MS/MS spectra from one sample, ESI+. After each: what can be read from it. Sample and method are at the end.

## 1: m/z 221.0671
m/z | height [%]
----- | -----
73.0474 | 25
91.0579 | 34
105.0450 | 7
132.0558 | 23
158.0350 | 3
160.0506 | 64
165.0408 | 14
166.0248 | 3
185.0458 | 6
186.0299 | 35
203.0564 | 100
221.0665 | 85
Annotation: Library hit: 6-propionylpteridine-2,4(1H,3H)-dione; C9H8N4O3; [M+H]+; O=c1[nH]c(=O)[nH]c2ncc(C(=O)CC)nc12. Belongs to Organoheterocyclic compounds > Pteridines and derivatives. It comes off at 3.8 min.
Peak formulas, by exact mass: 105.0450 C6H5N2+ | 132.0558 C7H6N3+ loss of C2H3NO3 | 160.0506 C8H6N3O+ loss of CH3NO2 | 165.0408 C6H5N4O2+ (piece *c1cnc2[nH]c(=O)[nH]c(=O)c2n1) | 166.0248 C6H4N3O3+ loss of C3H5N | 185.0458 C9H5N4O+ loss of 2 H2O | 203.0564 C9H7N4O2+ loss of H2O | 221.0665 C9H9N4O3+ (precursor)

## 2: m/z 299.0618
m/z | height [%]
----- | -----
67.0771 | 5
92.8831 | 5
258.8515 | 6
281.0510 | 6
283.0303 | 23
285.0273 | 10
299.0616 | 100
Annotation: Unassigned. It comes off at 4.2 min.

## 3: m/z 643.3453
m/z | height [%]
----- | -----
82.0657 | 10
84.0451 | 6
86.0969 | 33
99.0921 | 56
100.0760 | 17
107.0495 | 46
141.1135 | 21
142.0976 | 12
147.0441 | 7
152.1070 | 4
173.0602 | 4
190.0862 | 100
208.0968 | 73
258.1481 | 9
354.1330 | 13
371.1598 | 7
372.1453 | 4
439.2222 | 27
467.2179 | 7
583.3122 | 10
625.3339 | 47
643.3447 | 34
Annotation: C32H47N6O8+; most likely C32H46N6O8 as [M+H]+. No structure assigned. It comes off at 4.5 min.
Peak formulas, by exact mass: 82.0657 C5H8N+ | 84.0451 C4H6NO+ | 86.0969 C5H12N+ | 99.0921 C5H11N2+ | 100.0760 C5H10NO+ | 107.0495 C7H7O+ | 141.1135 C6H13N4+ | 142.0976 C6H12N3O+ | 147.0441 C9H7O2+ | 190.0862 C11H12NO2+ | 208.0968 C11H14NO3+ | 354.1330 C18H18N4O4+• | 467.2179 C26H31N2O6+ | 643.3447 C32H47N6O8+ (precursor)

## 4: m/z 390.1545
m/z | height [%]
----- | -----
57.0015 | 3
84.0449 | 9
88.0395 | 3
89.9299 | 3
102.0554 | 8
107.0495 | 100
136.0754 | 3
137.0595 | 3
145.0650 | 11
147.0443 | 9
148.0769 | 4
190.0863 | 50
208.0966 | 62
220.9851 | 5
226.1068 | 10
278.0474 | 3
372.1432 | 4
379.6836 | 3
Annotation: C20H24NO7+; most likely C20H23NO7 as [M+H]+. No structure assigned. It comes off at 4.6 min.
Peak formulas, by exact mass: 84.0449 C4H6NO+ | 102.0554 C4H8NO2+ | 107.0495 C7H7O+ | 145.0650 C10H9O+ | 147.0443 C9H7O2+ | 148.0769 C9H10NO+ | 190.0863 C11H12NO2+ | 208.0966 C11H14NO3+

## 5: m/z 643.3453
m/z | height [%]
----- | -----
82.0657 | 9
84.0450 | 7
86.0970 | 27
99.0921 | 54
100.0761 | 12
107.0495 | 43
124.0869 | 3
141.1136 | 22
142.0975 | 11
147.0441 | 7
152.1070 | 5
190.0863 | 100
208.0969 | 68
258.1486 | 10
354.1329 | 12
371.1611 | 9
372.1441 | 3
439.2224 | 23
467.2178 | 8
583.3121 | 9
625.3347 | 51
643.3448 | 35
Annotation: C32H47N6O8+; most likely C32H46N6O8 as [M+H]+. No structure assigned. It comes off at 5.0 min.
Peak formulas, by exact mass: 82.0657 C5H8N+ | 84.0450 C4H6NO+ | 86.0970 C5H12N+ | 99.0921 C5H11N2+ | 100.0761 C5H10NO+ | 107.0495 C7H7O+ | 141.1136 C6H13N4+ | 142.0975 C6H12N3O+ | 147.0441 C9H7O2+ | 152.1070 C9H14NO+ | 190.0863 C11H12NO2+ | 208.0969 C11H14NO3+ | 371.1611 C20H23N2O5+ | 625.3347 C32H45N6O7+ loss of H2O | 643.3448 C32H47N6O8+ (precursor)

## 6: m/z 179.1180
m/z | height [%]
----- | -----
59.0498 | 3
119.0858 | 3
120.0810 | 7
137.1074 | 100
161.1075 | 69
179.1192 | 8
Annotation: Ion formula C10H15N2O+; adduct and structure open. Likely class: Benzene and substituted derivatives. It comes off at 5.4 min.
Peak formulas, by exact mass: 120.0810 C8H10N+ loss of C2H5NO | 137.1074 C8H13N2+ loss of C2H2O | 161.1075 C10H13N2+ loss of H2O | 179.1192 C10H15N2O+ (precursor)

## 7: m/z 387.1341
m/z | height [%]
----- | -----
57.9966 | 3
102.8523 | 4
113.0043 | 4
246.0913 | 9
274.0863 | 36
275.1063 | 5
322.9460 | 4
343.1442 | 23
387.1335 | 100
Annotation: Ion formula C23H19N2O4+; adduct and structure open. It comes off at 6.2 min.
Peak formulas, by exact mass: 246.0913 C17H12NO+ | 274.0863 C18H12NO2+ | 343.1442 C22H19N2O2+ loss of CO2 | 387.1335 C23H19N2O4+ (precursor)

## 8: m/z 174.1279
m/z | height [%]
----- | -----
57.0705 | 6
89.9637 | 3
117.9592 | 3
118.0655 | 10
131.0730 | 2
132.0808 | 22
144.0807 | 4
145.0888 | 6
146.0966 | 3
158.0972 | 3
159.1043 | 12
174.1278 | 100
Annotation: [M+H]+, C12H15N, CC1=CC(C)(C)Nc2ccccc21, 2,2,4-Trimethyl-1,2-dihydroquinoline [level 2]. (Quinolines and derivatives). It comes off at 6.6 min.
Peak formulas, by exact mass: 118.0655 C8H8N+ loss of C4H8 | 132.0808 C9H10N+ loss of C3H6 | 144.0807 C10H10N+ loss of C2H6 | 145.0888 C10H11N+• | 158.0972 C11H12N+ loss of CH4 | 159.1043 C11H13N+• | 174.1278 C12H16N+ (precursor)

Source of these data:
Sample origin: Nodularia sphaerocarpa PCC 7804
Acquired on: Q Exactive HF
Preparation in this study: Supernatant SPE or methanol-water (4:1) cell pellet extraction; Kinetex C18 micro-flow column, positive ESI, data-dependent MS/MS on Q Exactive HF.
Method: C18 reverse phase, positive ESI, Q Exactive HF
Material: cell pellet
Extract: methanol-water (4:1)
Title: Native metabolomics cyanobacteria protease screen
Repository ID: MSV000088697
